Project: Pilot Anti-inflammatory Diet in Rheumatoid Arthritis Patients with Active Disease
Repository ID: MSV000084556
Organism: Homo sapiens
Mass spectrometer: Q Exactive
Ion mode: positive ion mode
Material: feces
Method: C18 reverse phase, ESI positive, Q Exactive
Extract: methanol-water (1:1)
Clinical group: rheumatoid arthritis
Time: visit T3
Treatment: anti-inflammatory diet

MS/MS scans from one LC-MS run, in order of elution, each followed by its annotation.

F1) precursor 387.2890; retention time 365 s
{191.1066 [100] [C12H15O2+] 205.1223 [35] [C13H17O2+] 151.0754 [34] [C9H11O2+] 175.1118 [34] [C12H15O+] 387.2898 [28] [C25H39O3+ (precursor)] 177.0910 [27] [C11H13O2+] 189.1274 [19] [C13H17O+] 161.0963 [9] [C11H13O+] 135.0806 [6] [C9H11O+] 95.0861 [5] [C7H11+] 81.0705 [5] [C6H9+] 369.2802 [5] [C25H37O2+] 203.1433 [4] 139.0754 [3] 341.2834 [3] 69.0705 [3] 165.0919 [3] 149.0966 [3] 187.1122 [3] 173.0962 [2] 121.1012 [2] 163.1107 [2] 55.0549 [2]}
What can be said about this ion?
Ion formula probably C25H39O3+.

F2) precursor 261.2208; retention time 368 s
{261.2211 [100] [C18H29O+ (precursor)] 243.2106 [75] [C18H27+] 135.1169 [27] [C10H15+] 121.1014 [24] [C9H13+] 81.0704 [21] [C6H9+] 93.0704 [20] [C7H9+] 95.0860 [19] [C7H11+] 173.1325 [18] [C13H17+] 107.0858 [18] [C8H11+] 163.1480 [17] [C12H19+] 145.1012 [17] [C11H13+] 149.1325 [16] [C11H17+] 161.1324 [15] [C12H17+] 147.1167 [14] [C11H15+] 159.1170 [14] [C12H15+] 131.0855 [14] [C10H11+] 109.1016 [13] [C8H13+] 133.1012 [12] [C10H13+] 119.0856 [12] [C9H11+] 187.1479 [12] [C14H19+] 67.0550 [11] [C5H7+] 79.0548 [11] [C6H7+] 105.0702 [9] [C8H9+] 201.1637 [8] [C15H21+] 91.0547 [6] [C7H7+] 175.1483 [6] [C13H19+] 217.1950 [6] [C16H25+] 69.0706 [6] [C5H9+] 177.1638 [5] [C13H21+] 215.1795 [5] [C16H23+] 123.1169 [5] [C9H15+] 117.0700 [4] [C9H9+] 97.0651 [4] [C6H9O+] 83.0862 [4] [C6H11+] 203.1796 [4] [C15H23+] 85.0653 [3] [C5H9O+]}
Identity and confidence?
The ion is C18H29O+.

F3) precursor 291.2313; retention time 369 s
{291.2311 [100] [C19H31O2+ (precursor)] 121.1014 [68] [C9H13+] 135.1168 [61] [C10H15+] 93.0703 [58] [C7H9+] 149.1325 [57] [C11H17+] 107.0858 [52] [C8H11+] 81.0705 [38] [C6H9+] 95.0859 [34] [C7H11+] 79.0548 [27] [C6H7+] 119.0859 [18] [C9H11+] 109.1016 [16] [C8H13+] 67.0548 [16] [C5H7+] 133.1010 [15] [C10H13+] 161.1322 [14] [C12H17+] 163.1478 [14] [C12H19+] 83.0860 [12] [C6H11+] 69.0705 [12] [C5H9+] 147.1167 [12] [C11H15+] 259.2051 [11] [C18H27O+] 55.0549 [10] [C4H7+] 105.0701 [8] [C8H9+] 97.1014 [8] [C7H13+] 241.1940 [8] 185.1326 [8] 91.0544 [7] [C7H7+] 175.1480 [7] [C13H19+] 145.1010 [7] [C11H13+] 159.1164 [6] [C12H15+] 163.1121 [6] [C11H15O+] 123.1168 [6] [C9H15+] 177.1276 [6] [C12H17O+] 221.1530 [5] [C14H21O2+] 171.1169 [5] 131.0854 [5] [C10H11+] 189.1266 [4] 85.0650 [4] [C5H9O+]}
What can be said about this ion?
The ion is C19H31O2+.

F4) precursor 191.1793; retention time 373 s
{191.1796 [100] [C14H23+ (precursor)] 95.0859 [53] [C7H11+] 121.1014 [49] [C9H13+] 135.1169 [38] [C10H15+] 109.1016 [25] [C8H13+] 107.0860 [25] [C8H11+] 83.0861 [13] [C6H11+] 149.1330 [12] [C11H17+] 69.0706 [10] [C5H9+] 93.0703 [9] [C7H9+] 97.1014 [7] [C7H13+] 173.1328 [7] 140.9509 [6] 55.0549 [5] [C4H7+] 81.0704 [5] [C6H9+] 131.0856 [4] 67.9355 [4] 123.1170 [4] [C9H15+] 149.0820 [4] 126.9721 [4] 67.0548 [3] [C5H7+] 163.1491 [3] [C12H19+] 148.0870 [3] 133.0758 [3] 151.1102 [3] 163.1115 [3] 109.0763 [3] 114.0684 [3] 83.8901 [2]}
What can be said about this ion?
The ion is C14H23+.

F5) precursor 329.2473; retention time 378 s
{329.2471 [100] [C22H33O2+ (precursor)] 109.1015 [13] [C8H13+] 173.1328 [12] [C13H17+] 131.0855 [12] [C10H11+] 119.0861 [12] [C9H11+] 121.1015 [11] [C9H13+] 93.0703 [11] [C7H9+] 159.1166 [10] [C12H15+] 91.0547 [9] [C7H7+] 187.1482 [9] [C14H19+] 145.1009 [9] [C11H13+] 201.1639 [8] [C15H21+] 117.0699 [8] [C9H9+] 133.1012 [8] [C10H13+] 67.0549 [8] [C5H7+] 95.0858 [8] [C7H11+] 81.0705 [8] [C6H9+] 107.0860 [7] [C8H11+] 105.0702 [7] [C8H9+] 135.1163 [7] [C10H15+] 161.1321 [6] [C12H17+] 79.0549 [6] [C6H7+] 215.1791 [5] [C16H23+] 143.0855 [5] [C11H11+] 163.1474 [5] [C12H19+] 259.1700 [5] [C17H23O2+] 293.2252 [5] 264.8907 [5] 265.8902 [4] 147.1165 [4] [C11H15+] 175.1474 [4] [C13H19+] 57.9355 [3] 55.0552 [3] [C4H7+]}
What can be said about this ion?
The ion is C22H33O2+.

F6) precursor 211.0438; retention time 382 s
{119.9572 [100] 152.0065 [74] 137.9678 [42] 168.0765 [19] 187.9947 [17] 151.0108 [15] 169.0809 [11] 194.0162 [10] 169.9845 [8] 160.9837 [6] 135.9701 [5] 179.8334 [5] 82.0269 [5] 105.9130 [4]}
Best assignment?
Unassigned.

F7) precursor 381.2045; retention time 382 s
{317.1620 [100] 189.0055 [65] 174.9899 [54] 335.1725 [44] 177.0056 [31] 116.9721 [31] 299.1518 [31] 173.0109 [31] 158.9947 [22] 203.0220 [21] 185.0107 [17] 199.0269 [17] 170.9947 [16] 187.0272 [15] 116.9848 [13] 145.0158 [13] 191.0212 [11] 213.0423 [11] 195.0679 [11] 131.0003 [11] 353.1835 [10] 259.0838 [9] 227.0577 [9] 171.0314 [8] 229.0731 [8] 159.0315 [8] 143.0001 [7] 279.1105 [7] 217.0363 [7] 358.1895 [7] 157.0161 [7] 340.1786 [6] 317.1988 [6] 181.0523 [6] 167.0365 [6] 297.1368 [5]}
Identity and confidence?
No confident match or formula.

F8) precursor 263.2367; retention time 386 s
{263.2369 [100] [C18H31O+ (precursor)] 95.0860 [56] [C7H11+] 245.2264 [52] [C18H29+] 81.0705 [50] [C6H9+] 109.1015 [39] [C8H13+] 67.0550 [27] [C5H7+] 123.1169 [21] [C9H15+] 133.1014 [19] [C10H13+] 121.1014 [17] [C9H13+] 147.1169 [17] [C11H15+] 119.0858 [17] [C9H11+] 161.1325 [16] [C12H17+] 135.1170 [16] [C10H15+] 93.0704 [14] [C7H9+] 149.1325 [13] [C11H17+] 107.0857 [13] [C8H11+] 57.0706 [12] [C4H9+] 69.0705 [11] [C5H9+] 163.1484 [10] [C12H19+] 83.0859 [10] [C6H11+] 175.1485 [10] [C13H19+] 105.0702 [9] [C8H9+] 189.1641 [9] [C14H21+] 137.1323 [8] [C10H17+] 79.0547 [8] [C6H7+] 165.1639 [6] [C12H21+] 97.1016 [6] [C7H13+] 91.0548 [6] [C7H7+] 99.0807 [5] [C6H11O+] 219.2104 [4] [C16H27+] 151.1487 [4] [C11H19+] 137.0963 [4] [C9H13O+] 85.0655 [4] [C5H9O+] 97.0653 [4] [C6H9O+] 179.1796 [4] [C13H23+] 55.0548 [4] [C4H7+]}
What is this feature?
The ion is C18H31O+.

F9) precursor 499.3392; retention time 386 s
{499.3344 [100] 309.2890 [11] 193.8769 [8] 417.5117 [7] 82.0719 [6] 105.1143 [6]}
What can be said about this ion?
Unassigned.

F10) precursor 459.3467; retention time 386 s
{165.0911 [100] [C10H13O2+] 205.1223 [15] [C13H17O2+] 191.1066 [11] [C12H15O2+] 441.3351 [11] 95.0858 [10] [C7H11+] 149.0960 [9] [C10H13O+] 177.0911 [9] [C11H13O2+] 83.0860 [8] [C6H11+] 81.0703 [8] [C6H9+] 69.0705 [7] [C5H9+] 203.1075 [7] [C13H15O2+] 97.1017 [7] [C7H13+] 109.1016 [6] [C8H13+] 117.9596 [6] 123.1169 [6] [C9H15+] 413.3411 [6] [C28H45O2+] 175.1125 [5] [C12H15O+] 135.1165 [5] [C10H15+] 199.1113 [4] [C14H15O+] 163.1118 [4] [C11H15O+] 121.1009 [4] 133.1015 [4] 218.0286 [3] 111.1167 [3] 175.8579 [3] 423.3241 [3] 137.0956 [3] 151.0745 [3] 57.0705 [3]}
Identity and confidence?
The ion is C29H47O4+.

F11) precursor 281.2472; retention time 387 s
{245.2265 [100] [C18H29+] 81.0705 [90] [C6H9+] 97.1016 [85] [C7H13+] 69.0705 [80] [C5H9+] 83.0860 [77] [C6H11+] 95.0860 [70] [C7H11+] 109.1016 [61] [C8H13+] 221.2265 [59] [C16H29+] 263.2372 [57] [C18H31O+] 133.1015 [48] [C10H13+] 121.1016 [43] [C9H13+] 123.1174 [40] [C9H15+] 161.1331 [37] 57.0707 [35] [C4H9+] 67.0550 [31] [C5H7+] 111.1171 [31] [C8H15+] 135.1172 [31] [C10H15+] 119.0855 [28] [C9H11+] 107.0860 [28] [C8H11+] 165.1276 [27] [C11H17O+] 147.1169 [27] [C11H15+] 71.0862 [26] [C5H11+] 163.1481 [24] [C12H19+] 175.1483 [24] 55.0551 [23] [C4H7+] 149.1328 [23] [C11H17+] 105.0701 [20] [C8H9+] 281.2477 [19] [C18H33O2+ (precursor)] 137.0964 [18] [C9H13O+] 93.0703 [17] [C7H9+] 189.1641 [17] 137.1328 [17] [C10H17+] 179.1430 [16] [C12H19O+] 151.1483 [14] [C11H19+] 151.1121 [13] [C10H15O+] 79.0550 [13] [C6H7+]}
Best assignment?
The ion is C18H33O2+. Likely class: Fatty Acyls.

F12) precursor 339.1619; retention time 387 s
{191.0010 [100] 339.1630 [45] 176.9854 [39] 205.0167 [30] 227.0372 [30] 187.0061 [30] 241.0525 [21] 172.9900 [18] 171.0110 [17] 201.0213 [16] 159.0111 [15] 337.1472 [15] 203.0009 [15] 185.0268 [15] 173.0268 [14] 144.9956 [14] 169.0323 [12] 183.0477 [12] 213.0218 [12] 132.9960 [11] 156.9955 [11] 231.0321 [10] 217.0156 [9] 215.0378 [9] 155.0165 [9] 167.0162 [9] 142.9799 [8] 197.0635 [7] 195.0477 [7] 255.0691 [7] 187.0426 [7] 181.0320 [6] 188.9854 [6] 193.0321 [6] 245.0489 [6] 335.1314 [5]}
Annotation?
No confident match or formula.

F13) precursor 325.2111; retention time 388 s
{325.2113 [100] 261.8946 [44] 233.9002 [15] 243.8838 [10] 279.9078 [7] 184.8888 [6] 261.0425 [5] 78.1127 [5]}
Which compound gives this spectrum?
No confident match or formula.

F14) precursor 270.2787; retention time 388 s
{270.2790 [100] [C17H36NO+ (precursor)] 71.0862 [15] [C5H11+] 158.1541 [15] [C9H20NO+] 57.0706 [13] [C4H9+] 123.0963 [4] 165.9309 [4] 102.0919 [4] [C5H12NO+] 56.0375 [4]}
Annotation?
Likely formula C17H35NO ([M+H]+, ion C17H36NO+).
Ranked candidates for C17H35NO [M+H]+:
- N,N-bis(2-ethylhexyl)formamide, CCCCC(CC)CN(C=O)CC(CC)CCCC: 28%
- N,N-dioctylformamide, CCCCCCCCN(C=O)CCCCCCCC: 6%
- N-octylnonanamide, CCCCCCCCNC(=O)CCCCCCCC: 4%
- other: 62%

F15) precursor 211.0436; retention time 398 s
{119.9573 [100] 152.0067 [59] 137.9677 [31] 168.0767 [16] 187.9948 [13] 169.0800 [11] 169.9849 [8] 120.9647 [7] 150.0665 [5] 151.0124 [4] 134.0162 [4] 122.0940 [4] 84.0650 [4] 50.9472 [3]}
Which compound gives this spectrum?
No annotation.

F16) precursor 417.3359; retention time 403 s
{273.2215 [100] [C19H29O+] 255.2109 [38] [C19H27+] 161.1324 [37] [C12H17+] 417.3354 [21] [C27H45O3+ (precursor)] 115.9641 [14] 117.9596 [12] 147.1161 [11] [C11H15+] 69.0706 [11] [C5H9+] 159.1167 [9] [C12H15+] 97.0651 [8] [C6H9O+] 121.1022 [6] [C9H13+] 412.7929 [6] 321.2521 [6] 220.1707 [5] 162.0241 [5]}
Which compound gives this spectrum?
Formula C27H44O3, ion [M+H]+. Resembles Tigogenin (CC1CCC2(OC1)OC1CC3C4CCC5CC(O)CCC5(C)C4CCC3(C)C1C2C) but not peak for peak; possibly an isomer. Class: Prenol lipids.

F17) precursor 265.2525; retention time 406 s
{265.2523 [100] [C18H33O+ (precursor)] 69.0706 [65] [C5H9+] 95.0860 [57] [C7H11+] 81.0705 [53] [C6H9+] 83.0861 [53] [C6H11+] 97.1017 [49] [C7H13+] 247.2422 [47] [C18H31+] 109.1013 [37] [C8H13+] 121.1012 [32] [C9H13+] 135.1166 [29] [C10H15+] 67.0550 [28] [C5H7+] 149.1323 [28] [C11H17+] 55.0551 [26] [C4H7+] 57.0707 [19] [C4H9+] 93.0703 [19] [C7H9+] 163.1482 [18] [C12H19+] 111.1169 [17] [C8H15+] 71.0861 [14] [C5H11+] 107.0859 [13] [C8H11+] 123.1167 [12] [C9H15+] 97.0648 [11] [C6H9O+] 151.1481 [9] [C11H19+] 137.1324 [8] [C10H17+] 99.0810 [7] [C6H11O+] 111.0807 [7] [C7H11O+] 177.1640 [6] [C13H21+] 85.0654 [6] [C5H9O+] 85.1015 [6] [C6H13+] 139.1116 [6] [C9H15O+] 79.0546 [5] [C6H7+] 192.8038 [5] 57.0344 [5] [C3H5O+] 200.9173 [4] 57.0682 [4]}
Identity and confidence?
The ion is C18H33O+. Likely class: Fatty Acyls.

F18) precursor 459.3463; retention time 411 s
{165.0910 [100] [C10H13O2+] 117.9600 [13] 205.1227 [13] [C13H17O2+] 309.2820 [13] 413.3398 [12] 441.3352 [12] [C29H45O3+] 95.0861 [9] [C7H11+] 191.1068 [8] [C12H15O2+] 203.1065 [8] [C13H15O2+] 97.1020 [8] [C7H13+] 353.0989 [8] 153.9364 [7] 353.0566 [7] 309.3131 [7] 254.7465 [6] 318.0983 [6] 233.8541 [6] 164.0276 [6]}
What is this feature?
The ion is C29H47O4+.
